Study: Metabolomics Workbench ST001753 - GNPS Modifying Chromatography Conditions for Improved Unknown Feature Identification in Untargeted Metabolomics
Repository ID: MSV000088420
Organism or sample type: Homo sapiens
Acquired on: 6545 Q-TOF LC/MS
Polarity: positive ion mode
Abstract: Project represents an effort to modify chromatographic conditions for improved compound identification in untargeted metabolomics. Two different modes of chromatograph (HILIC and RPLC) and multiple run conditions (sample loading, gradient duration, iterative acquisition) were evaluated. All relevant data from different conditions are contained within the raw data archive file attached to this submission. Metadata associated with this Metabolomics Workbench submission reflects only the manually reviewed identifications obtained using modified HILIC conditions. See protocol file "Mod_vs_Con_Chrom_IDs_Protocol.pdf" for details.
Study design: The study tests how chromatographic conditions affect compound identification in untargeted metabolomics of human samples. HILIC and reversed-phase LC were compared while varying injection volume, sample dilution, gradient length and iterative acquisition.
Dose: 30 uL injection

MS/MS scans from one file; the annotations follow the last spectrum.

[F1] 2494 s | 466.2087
#1 [180.0812, 64] (C13H10N+)
#2 [190.0643, 50] (C14H8N+)
#3 [206.0841, 26]
#4 [207.0912, 623] (C14H11N2+)
#5 [208.0939, 31]
#6 [235.0977, 999] (C14H11N4+)
#7 [236.1010, 40]
#8 [306.1710, 186]
#9 [321.1221, 77] (C19H17N2O3+ (C5H11N3O2 lost))
#10 [352.1760, 40]
[F2] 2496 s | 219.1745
#1 [55.0544, 48] (C4H7+ (C11H16O lost))
#2 [69.0692, 35] (C5H9+ (C10H14O lost))
#3 [119.0854, 86] (C9H11+ (C6H12O lost))
#4 [121.1004, 66] (C9H13+ (C6H10O lost))
#5 [133.0999, 109]
#6 [161.0954, 37] (C11H13O+ (C4H10 lost))
#7 [161.1314, 93] (C12H17+ (C3H6O lost))
#8 [175.1465, 71]
#9 [203.1423, 622] (C14H19O+ (CH4 lost))
#10 [219.1739, 999] (precursor)
[F3] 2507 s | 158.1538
#1 [41.0391, 450] (C3H5+ (C6H15NO lost))
#2 [46.0292, 999] (CH4NO+ (C8H16 lost))
#3 [52.9473, 29]
#4 [57.0702, 741] (C4H9+ (C5H11NO lost))
#5 [57.9353, 74]
#6 [72.9868, 29]
#7 [96.9369, 36]
#8 [102.0909, 359] (C5H12NO+ (C4H8 lost))
#9 [158.1542, 102] (precursor)
[F4] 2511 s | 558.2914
#1 [70.0651, 39]
#2 [141.0178, 69] (C6H5O4+)
#3 [149.1317, 38]
#4 [299.2000, 42] (C20H27O2+)
#5 [311.2016, 57]
#6 [317.2107, 48] (C20H29O3+)
#7 [329.2111, 280] (C21H29O3+)
#8 [347.2213, 999] (C21H31O4+)
#9 [348.2265, 94]
#10 [365.2314, 121] (C21H33O5+ (C6H11NO6 lost))
[F5] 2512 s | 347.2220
#1 [147.1158, 241] (C11H15+)
#2 [149.1318, 620] (C11H17+ (C10H14O4 lost))
#3 [225.1638, 351] (C17H21+ (C4H10O4 lost))
#4 [243.1747, 223] (C17H23O+ (C4H8O3 lost))
#5 [283.2040, 244] (C20H27O+ (CH2O2 + H2O lost))
#6 [299.1995, 270] (C20H27O2+ (CH4O2 lost))
#7 [311.1996, 516] (C21H27O2+ (2 H2O lost))
#8 [315.1342, 210]
#9 [329.2105, 611] (C21H29O3+ (H2O lost))
#10 [347.2215, 999] (precursor)
[F6] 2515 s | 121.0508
#1 [43.0299, 24]
#2 [52.0186, 85] (C3H2N+ (C2H3N3 lost))
#3 [65.0386, 71]
#4 [67.0291, 202] (C3H3N2+ (C2H2N2 lost))
#5 [77.0381, 32]
#6 [79.0544, 24]
#7 [91.0549, 24]
#8 [93.0686, 20]
#9 [94.0398, 529] (C4H4N3+ (HCN lost))
#10 [121.0506, 999] (precursor)
[F7] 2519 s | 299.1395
#1 [121.0640, 89] (C8H9O+ (C9H10N2O2 lost))
#2 [181.0859, 136] (C10H13O3+ (C7H6N2 lost))
#3 [221.1174, 162] (C13H17O3+ (C4H2N2 lost))
#4 [225.1026, 121] (C14H13N2O+ (C3H6O2 lost))
#5 [239.1199, 125]
#6 [240.1255, 159] (C15H16N2O+•)
#7 [254.1200, 100]
#8 [271.1440, 534] (C16H19N2O2+ (CO lost))
#9 [284.1154, 210] (C16H16N2O3+•)
#10 [299.1385, 999] (precursor)
[F8] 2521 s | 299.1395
#1 [181.0860, 148] (C10H13O3+ (C7H6N2 lost))
#2 [203.1076, 164]
#3 [207.1004, 190] (C12H15O3+ (C5H4N2 lost))
#4 [212.1281, 125]
#5 [221.1161, 179] (C13H17O3+ (C4H2N2 lost))
#6 [225.1017, 145] (C14H13N2O+ (C3H6O2 lost))
#7 [257.1287, 137] (C15H17N2O2+ (C2H2O lost))
#8 [271.1425, 517] (C16H19N2O2+ (CO lost))
#9 [284.1121, 125]
#10 [299.1382, 999] (precursor)
[F9] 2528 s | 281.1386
#1 [55.0184, 403] (C3H3O+)
#2 [115.0385, 529] (C5H7O3+ (C10H14O2 lost))
#3 [149.0963, 198] (C10H13O+ (C5H8O4 lost))
#4 [165.0527, 190]
#5 [179.0698, 999] (C10H11O3+ (C5H10O2 lost))
#6 [185.0958, 166] (C13H13O+ (C2H8O4 lost))
#7 [189.0903, 295] (C12H13O2+ (C3H8O3 lost))
#8 [203.1062, 570] (C13H15O2+ (C2H6O3 lost))
#9 [207.1015, 523] (C12H15O3+ (C3H6O2 lost))
#10 [221.1171, 346] (C13H17O3+ (C2H4O2 lost))
[F10] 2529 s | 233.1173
#1 [41.0396, 36]
#2 [65.0390, 34]
#3 [69.0339, 338] (C4H5O+ (C10H12O2 lost))
#4 [121.0286, 362] (C7H5O2+ (C7H12O lost))
#5 [149.0594, 999] (C9H9O2+ (C5H8O lost))
#6 [177.0899, 22]
#7 [205.1230, 280] (C13H17O2+ (CO lost))
#8 [233.1173, 28] (precursor)
[F11] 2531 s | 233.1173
#1 [41.0395, 38]
#2 [69.0343, 234] (C4H5O+ (C10H12O2 lost))
#3 [121.0283, 553] (C7H5O2+ (C7H12O lost))
#4 [121.0642, 28]
#5 [144.9958, 27]
#6 [149.0595, 999] (C9H9O2+ (C5H8O lost))
#7 [173.1319, 27]
#8 [177.0903, 34]
#9 [205.1223, 313] (C13H17O2+ (CO lost))
#10 [233.1160, 33] (precursor)
[F12] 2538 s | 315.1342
#1 [85.0278, 72] (C4H5O2+)
#2 [201.0789, 95] (C12H11NO2+•)
#3 [254.1178, 38] (C16H16NO2+ (CH3NO2 lost))
#4 [255.1121, 80] (C15H15N2O2+ (C2H4O2 lost))
#5 [269.1283, 595] (C16H17N2O2+ (CH2O2 lost))
#6 [280.0958, 63] (C17H14NO3+ (H2O + NH3 lost))
#7 [282.0980, 94]
#8 [287.1393, 285] (C16H19N2O3+ (CO lost))
#9 [297.1234, 779] (C17H17N2O3+ (H2O lost))
#10 [315.1333, 999] (precursor)

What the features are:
F1 (466.2087): C24H28N5O5+; most likely C24H27N5O5 as [M+H]+. No structure assigned.
Ranked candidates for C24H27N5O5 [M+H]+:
- 22% CC(C)C(C(=O)O)N(Cc1ccc(-c2ccccc2-c2nn[nH]n2)cc1)C(=O)CCCC(=O)O (in silico)
- 78% not listed
F2 (219.1745): Composition C15H23O+; not identified further.
F3 (158.1538): C9H20NO+; most likely C9H19NO as [M+H]+. No structure assigned.
F4 (558.2914): C27H44NO11+; most likely C27H40O11 as [M+NH4]+. No structure assigned.
Ranked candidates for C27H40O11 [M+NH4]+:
- 38% CC12CCC(OC3OC(C(=O)O)C(O)C(O)C3O)CC1CCC1C2C(=O)CC2(C)C1CCC2(O)C(=O)CO
- 21% CC12CCC(O)CC1CCC1C2C(=O)CC2(C)C1CCC2(O)C(=O)COC1OC(C(=O)O)C(O)C(O)C1O
- 4% Tetrahydroaldosterone-3-glucuronide, CC12CCC(OC3OC(C(=O)O)C(O)C(O)C3O)CC1CCC1C2C2CC3(C(O)O2)C(C(=O)CO)CCC13
- 37% not listed
F5 (347.2220): Composition C21H31O4+; not identified further.
F6 (121.0508): [M+H]+ of Purine (C5H4N4); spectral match. c1ncc2nc[nH]c2n1 Stereochemistry is not determined.
F7 (299.1395): Composition C17H19N2O3+; not identified further.
F8 (299.1395): Tentative composition C17H19N2O3+.
F9 (281.1386): Composition C15H21O5+; not identified further.
F10 (233.1173): Composition C14H17O3+; not identified further.
F11 (233.1173): Composition C14H17O3+; not identified further.
F12 (315.1342): C17H19N2O4+; most likely C17H18N2O4 as [M+H]+. No structure assigned.
Ranked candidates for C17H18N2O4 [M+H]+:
- 21% C=CC1=C(C)C(=O)NC1=Cc1[nH]c(C=O)c(CCC(=O)O)c1C
- 4% C=CC1=C(C)C(=Cc2[nH]c(C=O)c(CCC(=O)O)c2C)NC1=O
- 75% not listed
